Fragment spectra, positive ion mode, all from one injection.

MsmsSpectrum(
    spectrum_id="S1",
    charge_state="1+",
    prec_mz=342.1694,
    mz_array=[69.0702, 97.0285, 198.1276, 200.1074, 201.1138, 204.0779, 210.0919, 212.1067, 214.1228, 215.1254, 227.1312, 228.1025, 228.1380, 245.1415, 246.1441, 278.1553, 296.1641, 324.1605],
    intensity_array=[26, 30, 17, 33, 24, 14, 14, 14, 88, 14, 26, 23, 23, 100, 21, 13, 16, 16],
    assignment=["C5H9+", "C5H5O2+", "C14H16N+", "C13H14NO+", "", "C12H12O3+•", "C14H12NO+", "C14H14NO+", "C14H16NO+", "", "C15H17NO+•", "C14H14NO2+", "C15H18NO+", "C15H19NO2+•", "", "C19H20NO+ loss of CH2O2 + H2O", "C19H22NO2+ loss of CH2O2", "C20H22NO3+ loss of H2O"]
)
Composition C20H24NO4+; not identified further. Confidence 1.00. Elutes at 1168 s.

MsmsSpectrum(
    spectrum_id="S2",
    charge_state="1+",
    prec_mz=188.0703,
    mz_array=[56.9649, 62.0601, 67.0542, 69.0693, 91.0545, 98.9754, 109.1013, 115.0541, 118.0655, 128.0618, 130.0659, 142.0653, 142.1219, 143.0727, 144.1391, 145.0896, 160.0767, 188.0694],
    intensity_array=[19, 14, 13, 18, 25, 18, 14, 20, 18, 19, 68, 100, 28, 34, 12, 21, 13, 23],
    assignment=["", "", "C5H7+", "", "C7H7+ loss of C4H3NO2", "", "", "C9H7+ loss of C2H3NO2", "C8H8N+ loss of C3H2O2", "C10H8+•", "C9H8N+ loss of C2H2O2", "C10H8N+ loss of CH2O2", "", "C10H9N+•", "", "", "C10H10NO+ loss of CO", "precursor"]
)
Composition C11H10NO2+; not identified further. Confidence 0.99. Elutes at 1120 s.

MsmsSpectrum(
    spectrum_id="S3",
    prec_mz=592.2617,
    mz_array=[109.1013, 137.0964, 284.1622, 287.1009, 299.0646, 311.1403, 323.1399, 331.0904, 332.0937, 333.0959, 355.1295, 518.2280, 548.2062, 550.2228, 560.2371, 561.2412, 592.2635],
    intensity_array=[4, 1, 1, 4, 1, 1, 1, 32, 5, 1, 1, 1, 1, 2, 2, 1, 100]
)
Not annotated. Elutes at 1122 s.

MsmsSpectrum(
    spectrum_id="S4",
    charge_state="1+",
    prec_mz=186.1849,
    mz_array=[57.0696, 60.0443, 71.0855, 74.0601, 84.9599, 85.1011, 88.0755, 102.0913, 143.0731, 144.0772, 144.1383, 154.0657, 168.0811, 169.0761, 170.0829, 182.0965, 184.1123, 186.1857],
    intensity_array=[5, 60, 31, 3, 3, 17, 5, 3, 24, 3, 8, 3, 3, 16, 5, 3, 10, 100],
    assignment=["C4H9+", "C2H6NO+", "C5H11+", "C3H8NO+", "", "C6H13+", "C4H10NO+ loss of C7H14", "C5H12NO+ loss of C6H12", "", "", "C8H18NO+ loss of C3H6", "", "", "", "", "", "", "precursor"]
)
Likely formula C11H23NO ([M+H]+, ion C11H24NO+). Confidence 1.00. Elutes at 1189 s.

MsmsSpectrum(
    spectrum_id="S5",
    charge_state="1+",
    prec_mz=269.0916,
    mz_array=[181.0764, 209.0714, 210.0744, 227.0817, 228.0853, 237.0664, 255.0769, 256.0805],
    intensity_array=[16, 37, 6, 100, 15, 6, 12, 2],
    assignment=["C12H9N2+ loss of C3H4O3", "C13H9N2O+ loss of C2H4O2", "", "C13H11N2O2+ loss of C2H2O", "", "C14H9N2O2+ loss of CH4O", "C14H11N2O3+ loss of CH2", ""]
)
Likely formula C15H12N2O3 ([M+H]+, ion C15H13N2O3+). Confidence 1.00. Elutes at 1147 s.
Ranked candidates for C15H12N2O3 [M+H]+: 14% COC(=O)c1cc2c([nH]c3ccccc32)c(C(C)=O)n1; 9% COC(=O)c1cc2c([nH]c3ccccc32)c(C=CO)n1 (in silico); 6% COC(=O)c1nc(C=O)c2[nH]c3ccccc3c2c1C; 71% other

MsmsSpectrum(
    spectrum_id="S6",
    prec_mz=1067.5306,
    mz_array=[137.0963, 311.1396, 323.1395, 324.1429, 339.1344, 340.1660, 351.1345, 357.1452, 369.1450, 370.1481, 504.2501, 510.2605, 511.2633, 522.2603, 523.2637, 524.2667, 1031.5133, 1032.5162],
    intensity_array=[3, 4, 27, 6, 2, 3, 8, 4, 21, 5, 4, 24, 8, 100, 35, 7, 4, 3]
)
No confident match or formula. Elutes at 1134 s.

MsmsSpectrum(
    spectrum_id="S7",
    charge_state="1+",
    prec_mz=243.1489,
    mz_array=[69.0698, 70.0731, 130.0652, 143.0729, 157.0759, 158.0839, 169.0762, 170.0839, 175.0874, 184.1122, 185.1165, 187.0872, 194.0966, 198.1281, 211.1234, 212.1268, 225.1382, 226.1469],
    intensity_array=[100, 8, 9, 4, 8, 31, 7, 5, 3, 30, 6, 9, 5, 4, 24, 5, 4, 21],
    assignment=["C5H9+", "", "C9H8N+", "", "C10H9N2+ loss of C5H10O", "C10H10N2+•", "C11H9N2+ loss of C4H10O", "", "", "C13H14N+ loss of C2H5NO", "", "C11H11N2O+ loss of C4H8", "C14H12N+ loss of CH7NO", "C14H16N+ loss of CH3NO", "C14H15N2+ loss of CH4O", "", "", "C15H18N2+•"]
)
Likely formula C15H18N2O ([M+H]+, ion C15H19N2O+). Confidence 1.00. Elutes at 1171 s.
Ranked candidates for C15H18N2O [M+H]+: 34% CC(C)=CCc1ccc2c(CC=NO)c[nH]c2c1; 66% other

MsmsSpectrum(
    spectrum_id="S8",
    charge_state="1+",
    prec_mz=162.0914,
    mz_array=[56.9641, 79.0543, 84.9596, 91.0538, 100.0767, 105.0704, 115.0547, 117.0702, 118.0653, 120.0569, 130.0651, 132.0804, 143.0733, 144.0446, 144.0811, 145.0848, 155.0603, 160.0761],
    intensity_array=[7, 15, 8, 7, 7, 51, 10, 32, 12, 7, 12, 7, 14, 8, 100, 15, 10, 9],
    assignment=["", "C6H7+ loss of C4H5NO", "", "C7H7+ loss of C3H5NO", "", "C8H9+ loss of C2H3NO", "C9H7+ loss of CH5NO", "C9H9+ loss of CH3NO", "C8H8N+ loss of C2H4O", "", "C9H8N+ loss of CH4O", "C9H10N+ loss of CH2O", "C10H9N+•", "", "C10H10N+ loss of H2O", "", "", ""]
)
Likely formula C10H11NO ([M+H]+, ion C10H12NO+). Confidence 1.00. Elutes at 1158 s.
Ranked candidates for C10H11NO [M+H]+: 32% Indole-3-ethanol, OCCc1c[nH]c2ccccc12; 11% Dereplicator Identification - Pediculine, CC1C=C(CO)c2ccncc21; 57% other

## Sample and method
Sample origin: Streptomyces
Instrument: maXis
Preparation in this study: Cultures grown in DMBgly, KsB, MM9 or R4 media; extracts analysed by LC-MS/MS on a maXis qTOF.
Medium: R4
Strain: SW4
Study: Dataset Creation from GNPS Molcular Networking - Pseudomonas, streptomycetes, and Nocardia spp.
